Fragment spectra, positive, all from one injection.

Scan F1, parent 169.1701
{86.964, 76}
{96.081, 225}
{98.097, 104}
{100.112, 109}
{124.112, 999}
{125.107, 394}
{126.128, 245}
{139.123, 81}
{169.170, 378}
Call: Likely formula C10H20N2 ([M+H]+, ion C10H21N2+). (p = 0.89). Retention 0.5 min.
Peak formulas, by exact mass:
- 96.081 C6H10N+ loss of C4H11N
- 98.097 C6H12N+ loss of C4H9N
- 100.112 C6H14N+ loss of C4H7N
- 124.112 C8H14N+ loss of C2H7N
- 125.107 C7H13N2+ loss of C3H8
- 126.128 C8H16N+ loss of C2H5N
- 139.123 C8H15N2+ loss of C2H6
- 169.170 C10H21N2+ (precursor)

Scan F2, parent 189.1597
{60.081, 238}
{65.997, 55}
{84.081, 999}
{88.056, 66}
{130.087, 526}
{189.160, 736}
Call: Composition C9H21N2O2+; not identified further. Class: Carboxylic acids and derivatives. (p = 1.00). Retention 1.2 min.
Peak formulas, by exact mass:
- 60.081 C3H10N+
- 84.081 C5H10N+
- 130.087 C6H12NO2+ loss of C3H9N
- 189.160 C9H21N2O2+ (precursor)

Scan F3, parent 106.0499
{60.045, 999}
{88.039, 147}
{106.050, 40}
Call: Composition C3H8NO3+; not identified further. Class: Carboxylic acids and derivatives. (p = 1.00). Retention 1.3 min.
Peak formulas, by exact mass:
- 60.045 C2H6NO+ loss of CH2O2
- 88.039 C3H6NO2+ loss of H2O
- 106.050 C3H8NO3+ (precursor)

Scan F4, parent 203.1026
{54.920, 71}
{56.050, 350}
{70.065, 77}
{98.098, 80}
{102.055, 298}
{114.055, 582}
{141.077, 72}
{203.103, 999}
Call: Composition C8H15N2O4+; not identified further. Class: Carboxylic acids and derivatives. (p = 0.99). Retention 1.3 min.
Peak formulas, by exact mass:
- 56.050 C3H6N+
- 70.065 C4H8N+
- 102.055 C4H8NO2+
- 114.055 C5H8NO2+ loss of C3H7NO2
- 203.103 C8H15N2O4+ (precursor)

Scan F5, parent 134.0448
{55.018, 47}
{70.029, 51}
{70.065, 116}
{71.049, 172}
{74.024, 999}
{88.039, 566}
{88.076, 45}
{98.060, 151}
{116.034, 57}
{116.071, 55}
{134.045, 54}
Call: Composition C4H8NO4+; not identified further. Class: Carboxylic acids and derivatives. (p = 1.00). Retention 1.3 min.
Peak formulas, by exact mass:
- 55.018 C3H3O+ loss of CH5NO3
- 70.029 C3H4NO+ loss of CH2O2 + H2O
- 74.024 C2H4NO2+ loss of C2H4O2
- 88.039 C3H6NO2+ loss of CH2O2
- 116.034 C4H6NO3+ loss of H2O
- 134.045 C4H8NO4+ (precursor)

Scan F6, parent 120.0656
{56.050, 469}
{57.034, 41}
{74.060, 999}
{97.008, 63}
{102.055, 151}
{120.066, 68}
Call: Likely formula C4H9NO3 ([M+H]+, ion C4H10NO3+). Class: Carboxylic acids and derivatives. (p = 1.00). Retention 1.3 min.
Peak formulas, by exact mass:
- 56.050 C3H6N+ loss of CH2O2 + H2O
- 57.034 C3H5O+ loss of CH5NO2
- 74.060 C3H8NO+ loss of CH2O2
- 102.055 C4H8NO2+ loss of H2O
- 120.066 C4H10NO3+ (precursor)
Possible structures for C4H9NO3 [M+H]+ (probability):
- threonine, CC(O)C(N)C(=O)O (0.16)
- something else (0.84)

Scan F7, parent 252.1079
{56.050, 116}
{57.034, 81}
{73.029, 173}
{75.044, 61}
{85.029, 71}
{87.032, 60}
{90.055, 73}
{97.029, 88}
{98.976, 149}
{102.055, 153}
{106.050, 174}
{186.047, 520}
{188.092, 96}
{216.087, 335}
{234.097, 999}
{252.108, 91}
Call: Likely formula C9H17NO7 ([M+H]+, ion C9H18NO7+). (p = 0.97). Retention 1.4 min.
Peak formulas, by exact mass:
- 56.050 C3H6N+
- 57.034 C3H5O+
- 73.029 C3H5O2+
- 75.044 C3H7O2+
- 85.029 C4H5O2+
- 90.055 C3H8NO2+
- 97.029 C5H5O2+
- 102.055 C4H8NO2+
- 106.050 C3H8NO3+
- 188.092 C8H14NO4+ loss of CH2O2 + H2O
- 216.087 C9H14NO5+ loss of 2 H2O
- 234.097 C9H16NO6+ loss of H2O
- 252.108 C9H18NO7+ (precursor)
Possible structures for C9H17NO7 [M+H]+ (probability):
- CC(NC(C=O)C(O)C(O)C(O)CO)C(=O)O (0.18)
- CC(OC(C(N)C=O)C(O)C(O)CO)C(=O)O (0.12)
- N-(1-deoxy-fructopyranos-1-yl)-alanine betaine, CC(NCC1(O)OCC(O)C(O)C1O)C(=O)O (0.11)
- N-(1-Deoxy-1-fructosyl)alanine, CC(NCC1(O)OC(CO)C(O)C1O)C(=O)O (0.04)
- something else (0.55)

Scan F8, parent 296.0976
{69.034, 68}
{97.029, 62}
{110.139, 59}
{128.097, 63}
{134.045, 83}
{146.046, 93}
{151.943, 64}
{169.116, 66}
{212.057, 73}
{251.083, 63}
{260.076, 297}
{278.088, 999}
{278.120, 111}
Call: Likely formula C10H17NO9 ([M+H]+, ion C10H18NO9+). (p = 0.95). Retention 1.4 min.
Peak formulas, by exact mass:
- 69.034 C4H5O+
- 97.029 C5H5O2+
- 134.045 C4H8NO4+
- 146.046 C5H8NO4+
- 278.088 C10H16NO8+ loss of H2O

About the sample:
Sample origin: Camellia sinensis
Acquired on: Thermo Q-Exactive Focus
Preparation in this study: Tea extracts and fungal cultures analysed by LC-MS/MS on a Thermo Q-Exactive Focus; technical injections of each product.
Run details: factory: China Tea (Hunan) Anhua 1st Factory Co. Ltd; time: 2 years storage; treatment: Tian-jian tea; material: dark tea leaves
Study: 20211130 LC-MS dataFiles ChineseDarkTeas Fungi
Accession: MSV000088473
